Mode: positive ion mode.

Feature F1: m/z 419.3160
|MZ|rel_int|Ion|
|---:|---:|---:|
|85.1018|3|C6H13+|
|127.1437|3||
|149.0228|23|C8H5O3+|
|233.1536|2|C15H21O2+ (loss of C11H22O2)|
|251.0479|4||
|275.1613|6|C17H23O3+ (loss of C9H20O)|
|293.1743|8|C17H25O4+ (loss of C9H18)|
|309.2092|16||
|327.2167|3||
|327.2364|2||
|373.3303|3||
|401.3363|2||
|402.2996|3||
|419.3146|100|C26H43O4+ precursor|
ID: The ion is C26H43O4+. Class: Benzene and substituted derivatives. Observed at 3.2 min.

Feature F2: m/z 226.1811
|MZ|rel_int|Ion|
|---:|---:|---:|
|67.0568|18||
|81.0703|24|C6H9+ (loss of C7H15NO2)|
|93.0703|17|C7H9+ (loss of C6H15NO2)|
|95.0874|14||
|107.0840|13|C8H11+ (loss of C5H13NO2)|
|121.1021|16||
|131.0854|22|C10H11+ (loss of C3H13NO2)|
|145.1020|12||
|163.1488|20||
|173.1316|65|C13H17+ (loss of 2 H2O + NH3)|
|191.1410|24|C13H19O+ (loss of H2O + NH3)|
|208.1695|16|C13H22NO+ (loss of H2O)|
|209.1525|24|C13H21O2+ (loss of NH3)|
|226.1799|100|C13H24NO2+ precursor|
ID: The ion is C13H24NO2+. Observed at 3.3 min.

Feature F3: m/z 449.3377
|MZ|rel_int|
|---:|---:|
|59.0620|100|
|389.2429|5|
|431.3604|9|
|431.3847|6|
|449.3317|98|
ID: Unknown. Observed at 3.4 min.

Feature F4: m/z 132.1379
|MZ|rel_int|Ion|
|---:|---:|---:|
|58.0653|7|C3H8N+ (loss of C4H10O)|
|58.0722|8||
|72.0850|10||
|74.0623|4||
|86.0972|81|C5H12N+ (loss of C2H6O)|
|90.0913|5|C4H12NO+ (loss of C3H6)|
|113.9505|4||
|115.0856|12||
|115.1344|5||
|132.1379|100|C7H18NO+ precursor|
ID: Likely formula C7H17NO ([M+H]+, ion C7H18NO+). Class: Organonitrogen compounds. Observed at 3.6 min.

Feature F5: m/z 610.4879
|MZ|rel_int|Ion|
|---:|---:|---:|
|270.3162|5|C18H40N+|
|311.2934|100|C20H39O2+|
|593.4609|25|C32H65O9+ (loss of NH3)|
|610.4901|98|C32H68NO9+ precursor|
ID: Likely formula C32H64O9 ([M+NH4]+, ion C32H68NO9+). Class: Fatty Acyls. Observed at 3.8 min.
Possible structures for C32H64O9 [M+NH4]+ (probability): 0.45 CCCCCCCCCCCCCCCCCC(=O)OCCOCCOCCOCCOCCOCCOCCO; 0.55 other

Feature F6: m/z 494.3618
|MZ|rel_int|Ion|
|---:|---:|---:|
|102.1269|4||
|155.0095|1|C3H8O5P+|
|167.9926|2||
|283.2591|2||
|293.1880|1||
|322.3456|31|C22H44N+ (loss of C3H9O6P)|
|340.3557|11||
|420.3210|6||
|451.3083|2||
|476.2259|5||
|476.3478|11|C25H51NO5P+ (loss of H2O)|
|477.3029|3||
|494.3581|100|C25H53NO6P+ precursor|
ID: [M+H]+ of C25H52NO6P. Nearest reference: LPE O-20:1; the fit is partial. (ether lysophosphatidylethanolamine). Observed at 3.9 min.

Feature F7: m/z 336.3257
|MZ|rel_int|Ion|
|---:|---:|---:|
|69.0706|5|C5H9+|
|81.0696|3|C6H9+|
|83.0857|2|C6H11+|
|95.0855|5|C7H11+|
|109.1010|3|C8H13+|
|121.1013|3|C9H13+|
|123.1182|3||
|135.1151|4||
|161.1326|3|C12H17+ (loss of C10H25NO)|
|254.2479|3|C16H32NO+ (loss of C6H10)|
|266.2476|2|C17H32NO+ (loss of C5H10)|
|301.2895|11|C22H37+ (loss of H2O + NH3)|
|319.2993|51|C22H39O+ (loss of NH3)|
|336.3263|100|C22H42NO+ precursor|
ID: The ion is C22H42NO+. Observed at 3.9 min.

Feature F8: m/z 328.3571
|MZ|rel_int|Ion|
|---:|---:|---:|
|86.0994|2||
|98.9849|7||
|153.0676|4||
|174.9912|8||
|250.9978|3||
|252.9962|5||
|282.3127|18|C19H40N+ (loss of C2H6O)|
|310.3110|8||
|310.3459|49|C21H44N+ (loss of H2O)|
|311.2978|3||
|328.3566|100|C21H46NO+ precursor|
ID: Likely formula C21H45NO ([M+H]+, ion C21H46NO+). Observed at 4.1 min.

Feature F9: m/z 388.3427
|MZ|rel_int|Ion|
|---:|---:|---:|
|57.0713|4||
|71.0865|6||
|101.0600|14|C5H9O2+|
|111.0438|20|C6H7O2+|
|129.0541|87|C6H9O3+|
|147.0648|26|C6H11O4+|
|241.1792|23||
|259.1898|25|C14H27O4+ (loss of C8H19N)|
|339.2874|4|C21H39O3+ (loss of CH7NO)|
|371.2274|5||
|371.3152|100|C22H43O4+ (loss of NH3)|
ID: The ion is C22H46NO4+. Class: Fatty Acyls. Observed at 4.2 min.

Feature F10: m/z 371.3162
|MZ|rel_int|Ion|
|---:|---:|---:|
|57.0732|5||
|71.0865|6||
|83.0494|4|C5H7O+|
|101.0595|15|C5H9O2+|
|111.0438|25|C6H7O2+|
|129.0542|100|C6H9O3+|
|147.0648|27|C6H11O4+|
|241.1797|20|C14H25O3+ (loss of C8H18O)|
|259.1902|31|C14H27O4+ (loss of C8H16)|
|353.3623|5||
|371.3151|70|C22H43O4+ precursor|
ID: The ion is C22H43O4+. Class: Fatty Acyls. Observed at 4.2 min.

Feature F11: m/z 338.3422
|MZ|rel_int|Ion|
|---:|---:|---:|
|55.0562|3||
|57.0716|4||
|69.0710|5||
|81.0706|2|C6H9+|
|83.0860|5|C6H11+|
|95.0854|3|C7H11+|
|97.1010|5|C7H13+|
|121.1005|4|C9H13+|
|135.1158|5|C10H15+|
|149.1316|4|C11H17+ (loss of C11H27NO)|
|163.1471|3|C12H19+ (loss of C10H25NO)|
|303.3041|15|C22H39+ (loss of H2O + NH3)|
|321.3148|25|C22H41O+ (loss of NH3)|
|338.3417|100|C22H44NO+ precursor|
ID: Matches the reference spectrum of FA 22:1 amide: C22H43NO, ion [M+H]+. (fatty acid amide). Observed at 4.5 min.

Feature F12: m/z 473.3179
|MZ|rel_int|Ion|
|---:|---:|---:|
|249.0661|22|C13H14O3P+|
|305.1289|40|C17H22O3P+ (loss of C12H24)|
|361.1922|99|C21H30O3P+ (loss of C8H16)|
|417.2547|59|C25H38O3P+ (loss of C4H8)|
|473.3177|100|C29H46O3P+ precursor|
ID: Likely formula C29H45O3P ([M+H]+, ion C29H46O3P+). Class: Benzene and substituted derivatives. Observed at 4.6 min.
Possible structures for C29H45O3P [M+H]+ (probability): 0.25 CC(C)(C)c1ccc(OP(C)(=O)Oc2ccc(C(C)(C)C)cc2C(C)(C)C)c(C(C)(C)C)c1; 0.14 bis(2,4-ditert-butylphenyl) methyl phosphite, COP(Oc1ccc(C(C)(C)C)cc1C(C)(C)C)Oc1ccc(C(C)(C)C)cc1C(C)(C)C; 0.11 Cc1cc(C(C)(C)C)c(OP(O)Oc2ccc(C(C)(C)C)cc2C(C)(C)C)c(C(C)(C)C)c1; 0.50 other

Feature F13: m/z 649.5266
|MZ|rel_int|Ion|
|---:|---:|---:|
|184.0726|46|C5H15NO4P+|
|284.3311|2|C19H42N+|
|312.3240|6|C20H42NO+|
|649.5275|100|C35H74N2O6P+ precursor|
ID: Level 3: SM 30:0;O2 | C35H73N2O6P | [M+H]+. Observed at 4.7 min.

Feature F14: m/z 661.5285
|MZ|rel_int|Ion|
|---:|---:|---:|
|124.9983|3||
|184.0723|45|C5H15NO4P+|
|661.5253|100|C36H74N2O6P+ precursor|
ID: SM 31:1;O2, C36H73N2O6P, [M+H]+; sphingomyelin by its class-specific fragments. Observed at 4.8 min.

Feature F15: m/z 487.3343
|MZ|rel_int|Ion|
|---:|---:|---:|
|263.0830|14||
|319.1451|26|C18H24O3P+ (loss of C12H24)|
|375.2069|73|C22H32O3P+ (loss of C8H16)|
|431.2702|43|C26H40O3P+ (loss of C4H8)|
|487.3323|100|C30H48O3P+ precursor|
ID: Likely formula C30H47O3P ([M+H]+, ion C30H48O3P+). Class: Benzene and substituted derivatives. Observed at 5.0 min.
Possible structures for C30H47O3P [M+H]+ (probability): 0.08 CCP(=O)(Oc1ccc(C(C)(C)C)cc1C(C)(C)C)Oc1ccc(C(C)(C)C)cc1C(C)(C)C (in silico); 0.06 bis(2,4-ditert-butyl-6-methylphenyl) hydrogen phosphite, Cc1cc(C(C)(C)C)cc(C(C)(C)C)c1OP(O)Oc1c(C)cc(C(C)(C)C)cc1C(C)(C)C; 0.04 bis(2,4-ditert-butylphenyl) ethyl phosphite, CCOP(Oc1ccc(C(C)(C)C)cc1C(C)(C)C)Oc1ccc(C(C)(C)C)cc1C(C)(C)C; 0.04 bis(2,6-ditert-butyl-4-methylphenyl) hydrogen phosphite, Cc1cc(C(C)(C)C)c(OP(O)Oc2c(C(C)(C)C)cc(C)cc2C(C)(C)C)c(C(C)(C)C)c1; 0.78 other

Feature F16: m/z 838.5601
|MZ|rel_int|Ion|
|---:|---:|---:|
|339.2882|100|C21H39O3+|
|385.2723|75||
|803.5192|9|C46H76O9P+ (loss of H2O + NH3)|
|821.5307|35|C46H78O10P+ (loss of NH3)|
|838.5553|43|C46H81NO10P+ precursor|
ID: Tentative composition C46H81NO10P+. Observed at 5.1 min.

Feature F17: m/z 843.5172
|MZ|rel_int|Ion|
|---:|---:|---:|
|339.2878|3||
|385.2732|2|C25H37O3+|
|407.2543|4||
|459.2467|10||
|505.2308|24||
|843.5128|100|C46H77NaO10P+ precursor|
ID: Likely formula C46H77O10P ([M+Na]+, ion C46H77NaO10P+). Class: Glycerophospholipids. Observed at 5.1 min.

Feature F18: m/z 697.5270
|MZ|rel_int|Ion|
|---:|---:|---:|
|514.4592|26||
|638.4519|37|C34H66NNaO6P+ (loss of C3H9N)|
|697.5259|100|C37H75N2NaO6P+ precursor|
ID: [M+Na]+ of SM 32:1;O2, C37H75N2O6P. Observed at 5.1 min.

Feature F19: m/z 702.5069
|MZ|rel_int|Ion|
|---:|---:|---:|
|184.0723|100|C5H15NO4P+|
|185.0755|14||
|312.3268|6|C20H42NO+|
|702.5007|22|C38H73NO8P+ precursor|
ID: PC 30:2, C38H72NO8P, [M+H]+; phosphatidylcholine by its class-specific fragments. Observed at 5.3 min.

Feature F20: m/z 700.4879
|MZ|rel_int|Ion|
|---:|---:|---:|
|146.9806|5|C2H5NaO4P+|
|184.0722|1||
|413.2064|1|C19H35NaO6P+|
|495.4407|5|C31H59O4+|
|516.4725|1||
|517.4210|8||
|517.4760|2||
|640.4635|1||
|641.4144|14|C33H63NaO8P+ (loss of C3H9N)|
|641.4667|5||
|700.4877|100|C36H72NNaO8P+ precursor|
ID: Tentative: PC 28:0 (C36H72NO8P, [M+Na]+). Belongs to phosphatidylcholine. Observed at 5.3 min.

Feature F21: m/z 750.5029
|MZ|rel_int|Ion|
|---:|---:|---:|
|146.9802|2|C2H5NaO4P+|
|545.4579|2||
|567.4385|15||
|691.4315|14|C37H65NaO8P+ (loss of C3H9N)|
|750.5044|100|C40H74NNaO8P+ precursor|
ID: Likely formula C40H74NO8P ([M+Na]+, ion C40H74NNaO8P+). Class: Glycerophospholipids. Observed at 5.4 min.

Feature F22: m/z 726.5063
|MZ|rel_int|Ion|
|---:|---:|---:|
|146.9804|3|C2H5NaO4P+|
|521.4534|5||
|543.4366|14||
|667.4285|16|C35H65NaO8P+ (loss of C3H9N)|
|726.5034|100|C38H74NNaO8P+ precursor|
ID: [M+Na]+ of PC 30:1, C38H74NO8P. Observed at 5.5 min.

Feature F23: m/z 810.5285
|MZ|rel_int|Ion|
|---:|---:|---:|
|339.2876|9|C21H39O3+|
|625.5157|100||
|810.5273|86|C44H77NO10P+ precursor|
ID: [M+H]+ of PS 38:5, C44H76NO10P (rule-based lipid annotation). Observed at 5.5 min.

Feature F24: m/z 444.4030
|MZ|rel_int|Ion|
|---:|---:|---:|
|71.0860|6|C5H11+|
|121.1022|6||
|139.1092|10||
|185.1171|98|C10H17O3+|
|203.1281|17|C10H19O4+|
|297.2397|15||
|311.2918|5|C20H39O2+ (loss of C6H15NO2)|
|315.2538|20|C18H35O4+ (loss of C8H19N)|
|341.0210|5||
|427.3158|4||
|427.3771|100|C26H51O4+ (loss of NH3)|
|444.4047|27|C26H54NO4+ precursor|
ID: Likely formula C26H50O4 ([M+NH4]+, ion C26H54NO4+). Class: Fatty Acyls. Observed at 5.5 min.
Possible structures for C26H50O4 [M+NH4]+ (probability): 0.30 Dioctyl sebacate, CCCCCCCCOC(=O)CCCCCCCCC(=O)OCCCCCCCC; 0.09 bis (2ethylhexyl) sebacate, CCCCC(CC)COC(=O)CCCCCCCCC(=O)OCC(CC)CCCC; 0.07 bis(6-methylheptyl) decanedioate, CC(C)CCCCCOC(=O)CCCCCCCCC(=O)OCCCCCC(C)C; 0.54 other

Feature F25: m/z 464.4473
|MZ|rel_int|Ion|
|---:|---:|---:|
|74.0963|9|C4H12N+|
|82.0646|3|C5H8N+|
|149.0239|3||
|252.2673|11|C17H34N+|
|264.2674|81|C18H34N+|
|282.2785|14|C18H36NO+ (loss of C12H22O)|
|400.3555|4||
|418.3841|4||
|428.3624|4||
|434.4331|7|C29H56NO+ (loss of CH2O)|
|446.3685|16||
|446.4291|10||
|447.4248|8||
|464.4441|100|C30H58NO2+ precursor|
ID: Fragments are those of a ceramide. Mass fits Cer 18:1;O2/12:0, C30H59NO3, as [M+H-H2O]+. Observed at 5.5 min.

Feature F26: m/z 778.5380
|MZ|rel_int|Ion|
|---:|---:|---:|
|184.0722|17|C5H15NO4P+|
|283.0514|1||
|355.0706|1|C19H16O5P+|
|356.0697|1||
|357.0697|1||
|371.1001|2||
|372.0978|1||
|373.0949|1||
|431.0880|1||
|447.1229|1||
|595.4644|4||
|719.4548|4||
|743.1892|2||
|778.5346|100|C44H77NO8P+ precursor|
ID: Likely formula C44H76NO8P ([M+H]+, ion C44H77NO8P+). Class: Glycerophospholipids. Observed at 5.6 min.

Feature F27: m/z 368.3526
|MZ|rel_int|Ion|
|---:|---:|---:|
|282.3146|62|C19H40N+ (loss of C4H6O2)|
|308.3303|6|C21H42N+ (loss of C2H4O2)|
|326.3411|32|C21H44NO+ (loss of C2H2O)|
|368.3524|100|C23H46NO2+ precursor|
ID: The ion is C23H46NO2+. Observed at 5.6 min.

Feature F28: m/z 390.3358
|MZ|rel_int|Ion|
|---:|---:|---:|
|149.0240|13||
|167.0318|3||
|279.1734|3||
|320.2906|53|C19H39NNaO+ (loss of C4H6O)|
|390.3327|100|C23H45NNaO2+ precursor|
ID: The ion is C23H45NNaO2+. Another ion of the same compound would help confirm this. Observed at 5.6 min.

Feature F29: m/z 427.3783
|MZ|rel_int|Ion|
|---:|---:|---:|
|71.0897|7||
|88.1127|6||
|121.1003|9|C9H13+|
|139.1105|18|C9H15O+|
|185.1163|100|C10H17O3+|
|203.1267|12|C10H19O4+|
|297.2440|12||
|315.2505|28|C18H35O4+ (loss of C8H16)|
|427.3770|66|C26H51O4+ precursor|
ID: Likely formula C26H50O4 ([M+H]+, ion C26H51O4+). Class: Fatty Acyls. Observed at 5.6 min.
Possible structures for C26H50O4 [M+H]+ (probability): 0.30 Dioctyl sebacate, CCCCCCCCOC(=O)CCCCCCCCC(=O)OCCCCCCCC; 0.14 bis (2ethylhexyl) sebacate, CCCCC(CC)COC(=O)CCCCCCCCC(=O)OCC(CC)CCCC; 0.04 bis(6-methylheptyl) decanedioate, CC(C)CCCCCOC(=O)CCCCCCCCC(=O)OCCCCCC(C)C; 0.52 other

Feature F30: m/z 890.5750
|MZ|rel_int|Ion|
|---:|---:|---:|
|327.2883|5|C20H39O3+|
|613.5186|100|C40H69O4+|
|873.5520|14||
|890.5701|22|C46H85NO13P+ precursor|
ID: [M+NH4]+ of PI 37:4, C46H81O13P (rule-based lipid annotation). Observed at 5.6 min.

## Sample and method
Species: Homo sapiens
Strain: Huh7 Lok cell line
Genotype: non-target control
Time: 24 h
Treatment: oleic acid
Method: QTOF positive mode
Medium: delipidated serum DMEM
Material: cells
Dose: 200 uM
Data set: Metabolomics Workbench ST000685 - GNPS - Lipidomics analysis for human liver cell lines
